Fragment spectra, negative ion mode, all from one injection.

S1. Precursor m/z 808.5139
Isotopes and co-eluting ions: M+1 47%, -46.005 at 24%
(78.958,27.8)
(92.098,3.2)
(96.968,6.1)
(152.995,50.3) [C3H6O5P-]
(281.248,100.0) [C18H33O2-]
(303.233,18.1) [C20H31O2-]
(417.242,19.8) [C28H33O3-]
(435.252,9.7)
(439.223,3.2)
(721.485,3.1)
-> Composition C44H75NO10P-; not identified further. Class: Glycerophospholipids. Elutes at 3.1 min. Collision energy 32.5.

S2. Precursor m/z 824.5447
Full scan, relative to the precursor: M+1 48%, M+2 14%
(64.065,5.5)
(78.957,36.0)
(92.100,26.2)
(96.968,8.4)
(100.097,5.8)
(152.995,58.9) [C3H6O5P-]
(269.247,5.7) [C17H33O2-]
(283.264,100.0) [C18H35O2-]
(303.234,18.3)
(419.257,23.4)
(437.267,11.9)
(477.201,6.0)
-> [M-H]- of PS 39:4, C45H80NO10P. Elutes at 3.2 min. Collision energy 32.5.

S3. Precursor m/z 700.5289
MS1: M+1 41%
(78.957,7.0)
(83.074,4.7)
(92.099,16.8)
(140.011,7.0) [C2H7NO4P-]
(196.036,5.7)
(253.217,14.1) [C16H29O2-]
(255.233,77.5) [C16H31O2-]
(281.248,100.0) [C18H33O2-]
(435.952,5.3)
(592.905,5.4)
(692.757,5.4)
-> C39H75NO7P-; most likely C39H76NO7P as [M-H]-. No structure assigned. Class: Glycerophospholipids. Elutes at 3.5 min. Collision energy 32.5.

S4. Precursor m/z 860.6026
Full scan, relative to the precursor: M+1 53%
(60.052,9.6)
(73.976,9.5)
(147.909,11.1)
(195.138,20.8) [C12H19O2-]
(277.217,22.5) [C18H29O2-]
(283.264,74.1) [C18H35O2-]
(295.228,100.0) [C18H31O3-]
(786.572,22.6)
(791.012,10.7)
-> [M+CH3COO]- of PC 36:2;O, C44H84NO9P. Elutes at 3.1 min. Collision energy 32.5.

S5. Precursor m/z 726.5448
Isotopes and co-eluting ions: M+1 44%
(78.958,5.8)
(92.100,8.8)
(279.233,7.5)
(281.249,100.0) [C18H33O2-]
(462.297,4.7) [C23H45NO6P-]
-> [M-H]- of PE O-36:3, C41H78NO7P. Elutes at 3.5 min. Collision energy 32.5.

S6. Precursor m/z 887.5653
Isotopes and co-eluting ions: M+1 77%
(71.942,13.2)
(78.958,40.6)
(143.853,13.9)
(152.995,40.6) [C3H6O5P-]
(223.002,21.0) [C6H8O7P-]
(241.012,90.4) [C6H10O8P-]
(283.264,100.0) [C18H35O2-]
(305.249,92.7) [C20H33O2-]
(358.784,16.2)
(419.258,23.7) [C28H35O3-]
(596.982,15.4)
(887.563,78.8) [C47H84O13P- precursor]
-> Head-group and chain ions give phosphatidylinositol: PI 18:0_20:3, C47H85O13P, [M-H]-. Elutes at 3.3 min. Collision energy 32.5.

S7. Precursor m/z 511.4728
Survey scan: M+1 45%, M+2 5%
(255.233,100.0) [C16H31O2-]
-> Composition C32H63O4-; not identified further. Elutes at 2.7 min. Collision energy 32.5.

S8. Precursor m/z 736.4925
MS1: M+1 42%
(59.012,8.7)
(59.962,7.3)
(78.958,11.5)
(80.909,7.3)
(92.097,18.4)
(92.103,31.7)
(96.015,7.7)
(140.010,12.2)
(170.809,9.0)
(208.802,7.8)
(253.217,63.5) [C16H29O2-]
(259.243,11.5)
(263.212,8.4)
(303.232,100.0) [C20H31O2-]
(395.080,10.4)
(435.147,8.2)
(521.748,8.8)
-> Head-group and chain ions give phosphatidylethanolamine: PE 16:1_20:4, C41H72NO8P, [M-H]-. Double-bond positions are not determined. Elutes at 3.3 min. Collision energy 32.5.

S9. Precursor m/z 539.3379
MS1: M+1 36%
(221.154,23.2) [C14H21O2-]
(236.105,5.8)
(237.113,13.7) [C13H17O4-]
(249.185,6.5) [C16H25O2-]
(293.176,100.0) [C17H25O4-]
-> Ion formula probably C33H47O6-. This ion alone may not settle the call. Elutes at 2.2 min. Collision energy 32.5.

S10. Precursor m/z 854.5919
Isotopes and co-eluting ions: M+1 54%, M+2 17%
(61.987,17.5)
(81.925,7.5)
(104.012,7.4)
(125.023,8.5) [C6H5O3-]
(196.809,8.2)
(245.020,8.2) [C9H10O6P-]
(259.244,11.4)
(269.249,61.1)
(301.822,7.7)
(303.233,100.0) [C20H31O2-]
(305.249,9.7)
(650.474,9.2) [C34H69NO8P-]
-> Composition C47H85NO10P-; not identified further. Class: Glycerophospholipids. Elutes at 3.4 min. Collision energy 32.5.

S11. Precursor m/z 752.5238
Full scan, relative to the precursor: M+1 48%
(58.061,5.7)
(78.931,5.7)
(92.100,24.3)
(122.097,6.1) [C8H12N-]
(140.011,9.3) [C2H7NO4P-]
(165.110,5.7)
(185.954,5.5)
(259.242,6.9) [C19H31-]
(269.249,68.9)
(303.233,100.0)
(342.873,6.7)
(410.383,6.8)
-> Fragments are those of a phosphatidylethanolamine. Mass fits PE 17:0_20:4, C42H76NO8P, as [M-H]-. Elutes at 3.4 min. Collision energy 32.5.

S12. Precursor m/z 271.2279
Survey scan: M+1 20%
(59.012,7.8)
(92.102,16.8)
(155.973,6.7)
(212.132,6.3)
(225.222,60.9) [C15H29O-]
(253.215,6.5)
(271.227,100.0) [C16H31O3- precursor]
-> Composition C16H31O3-; not identified further. Class: Fatty Acyls. Elutes at 2.1 min. Collision energy 32.5.

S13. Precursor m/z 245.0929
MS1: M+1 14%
(58.028,24.5)
(70.028,21.4)
(72.007,3.3)
(72.044,4.1)
(74.023,98.6)
(92.099,3.0)
(92.926,4.3)
(94.924,15.9)
(98.023,20.6)
(116.034,33.6) [C4H6NO3- from *C(N=C(C)O)C(=O)O]
(116.049,22.4)
(130.065,3.3) [C9H8N- from *Cc1c[nH]c2ccccc12]
(152.995,8.4)
(159.092,7.6) [C10H11N2-]
(171.005,3.1)
(201.103,14.3) [C12H13N2O-]
(203.082,100.0) [C11H11N2O2-]
(245.093,44.2) [C13H13N2O3- precursor]
-> [M-H]- of N-Acetyltryptophan (C13H14N2O3); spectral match. CC(O)=NC(Cc1c[nH]c2ccccc12)C(=O)O. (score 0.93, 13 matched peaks). Elutes at 0.3 min. Collision energy 32.5.

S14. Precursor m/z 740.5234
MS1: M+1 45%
(78.957,7.4)
(92.098,4.2)
(92.104,3.4)
(140.011,7.8) [C2H7NO4P-]
(196.037,4.3) [C5H11NO5P-]
(255.233,54.2) [C16H31O2-]
(279.233,35.2) [C18H31O2-]
(281.248,16.4) [C18H33O2-]
(305.249,100.0) [C20H33O2-]
(452.279,3.1)
-> [M-H]- of PE 16:0_20:3, C41H76NO8P (rule-based lipid annotation). Chain lengths come from the fragments; sn-positions and double-bond positions are open. Elutes at 3.4 min. Collision energy 32.5.

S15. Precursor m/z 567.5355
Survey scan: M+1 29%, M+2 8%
(92.102,3.3)
(283.264,100.0) [C18H35O2-]
-> Composition C36H71O4-; not identified further. Elutes at 2.9 min. Collision energy 32.5.

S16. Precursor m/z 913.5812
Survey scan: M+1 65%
(78.958,30.8)
(92.099,91.1)
(241.012,50.5) [C6H10O8P-]
(257.765,27.4)
(283.265,100.0)
(331.262,33.5) [C22H35O2-]
(485.231,27.0)
(784.234,28.2)
-> Lipid: PI 18:0_22:4 (C49H87O13P, [M-H]-). Chain lengths come from the fragments; sn-positions and double-bond positions are open. Elutes at 3.3 min. Collision energy 32.5.

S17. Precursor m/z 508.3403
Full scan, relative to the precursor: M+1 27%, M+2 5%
(78.957,7.1)
(92.099,3.4)
(224.069,9.1) [C7H15NO5P-]
(283.264,100.0) [C18H35O2-]
(508.340,4.0) [C25H51NO7P- precursor]
-> Composition C25H51NO7P-; not identified further. Class: Glycerophospholipids. Elutes at 2.6 min. Collision energy 32.5.

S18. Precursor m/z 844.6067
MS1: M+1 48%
(59.012,12.7)
(78.958,4.4)
(92.099,4.8)
(168.042,6.9) [C4H11NO4P-]
(224.069,3.2)
(255.233,14.6) [C16H31O2-]
(279.233,50.0) [C18H31O2-]
(281.248,100.0) [C18H33O2-]
(283.264,22.1) [C18H35O2-]
(303.233,3.2)
(307.264,23.8) [C20H35O2-]
(506.327,3.2)
(770.566,6.0) [C43H81NO8P-]
-> PC 18:1_18:1, C44H84NO8P, [M+CH3COO]-; phosphatidylcholine by its class-specific fragments. Elutes at 3.4 min. Collision energy 32.5.

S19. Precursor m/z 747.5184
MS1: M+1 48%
(59.012,5.8)
(65.891,4.8)
(76.082,5.6)
(78.958,100.0)
(152.994,16.2)
(168.042,85.1) [C8H8O4-•]
(185.204,6.6)
(255.232,37.2) [C16H31O2-]
(281.249,83.9) [C18H33O2-]
(380.133,6.9)
(437.117,7.0)
(673.528,61.7)
-> Head-group and chain ions give phosphatidylglycerol (or its isomer BMP): PG 16:0_18:1, C40H77O10P, [M-H]-. Elutes at 3.2 min. Collision energy 32.5.

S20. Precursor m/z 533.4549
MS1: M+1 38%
(255.233,100.0) [C16H31O2-]
(533.454,9.6) [C32H62NaO4- precursor]
-> Composition C32H62NaO4-; not identified further. This ion alone may not settle the call. Elutes at 2.7 min. Collision energy 32.5.

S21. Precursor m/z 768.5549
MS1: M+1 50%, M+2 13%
(92.102,19.3)
(105.076,5.4)
(120.132,6.6)
(140.011,7.0) [C2H7NO4P-]
(194.859,5.7)
(255.234,12.1)
(283.264,38.2) [C18H35O2-]
(305.249,100.0) [C20H33O2-]
(333.281,21.8)
(374.387,5.4)
(475.976,6.2)
(480.310,7.2)
(539.623,5.7)
(580.795,6.1)
-> Fragments are those of a phosphatidylethanolamine. Mass fits PE 18:0_20:3, C43H80NO8P, as [M-H]-. Chain lengths come from the fragments; sn-positions and double-bond positions are open. Elutes at 3.5 min. Collision energy 32.5.

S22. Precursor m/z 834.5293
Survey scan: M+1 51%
(78.957,45.6)
(92.101,32.4)
(96.968,16.3)
(106.141,7.2)
(152.995,78.5) [C3H6O5P-]
(243.991,6.9)
(281.249,35.8)
(303.233,20.6) [C20H31O2-]
(307.264,100.0) [C20H35O2-]
(340.074,7.5) [C18H15NO4P-]
(417.239,8.2) [C21H38O6P-]
(428.941,7.1)
(443.258,27.1) [C30H35O3-]
(480.364,7.8)
(653.275,8.7)
(703.091,9.6)
-> C46H77NO10P-; most likely C46H78NO10P as [M-H]-. No structure assigned. Class: Glycerophospholipids. Elutes at 3.2 min. Collision energy 32.5.

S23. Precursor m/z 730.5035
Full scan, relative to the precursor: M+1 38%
(163.103,22.8)
(253.312,24.8)
(255.233,80.9) [C16H31O2-]
(277.218,51.4)
(295.228,100.0) [C18H31O3-]
(566.171,23.6)
(727.508,25.0)
-> [M-H]- of PE 34:2;O, C39H74NO9P. Elutes at 3.0 min. Collision energy 32.5.

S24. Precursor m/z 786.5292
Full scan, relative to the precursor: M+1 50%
(78.958,33.3)
(92.101,3.9)
(96.968,6.0)
(102.037,3.1)
(152.995,49.9) [C3H6O5P-]
(279.232,29.7) [C18H31O2-]
(281.249,6.2)
(283.264,100.0)
(351.797,3.2)
(354.807,3.5)
(368.727,3.8)
(415.223,5.7) [C21H36O6P-]
(419.257,33.6) [C28H35O3-]
(436.756,3.9)
(437.268,10.5) [C24H40NO4P-•]
(696.456,3.6)
(699.497,11.4)
-> Fragments are those of a phosphatidylserine. Mass fits PS 18:0_18:2, C42H78NO10P, as [M-H]-. Chain lengths come from the fragments; sn-positions and double-bond positions are open. Elutes at 3.2 min. Collision energy 32.5.

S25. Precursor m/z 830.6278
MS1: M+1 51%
(59.012,8.3)
(78.957,3.1)
(92.100,5.8)
(168.042,3.5)
(255.234,3.1)
(279.233,5.6)
(281.248,100.0) [C18H33O2-]
(303.233,9.4) [C20H31O2-]
(492.345,6.5)
(756.593,6.6)
-> C44H86NO7P, [M+CH3COO]-: PC O-36:2 or an isomer (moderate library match). Sum composition; the individual chains are not resolved. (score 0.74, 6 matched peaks). Elutes at 3.5 min. Collision energy 32.5.

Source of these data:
Source: Homo sapiens
Acquired on: Thermo Q Exactive Orbitrap
Material: cultured CD34+-derived reticulocytes
Extract: MeOH:MeCN:H2O (5:3:2)
Method: lipidomics, negative mode
Title: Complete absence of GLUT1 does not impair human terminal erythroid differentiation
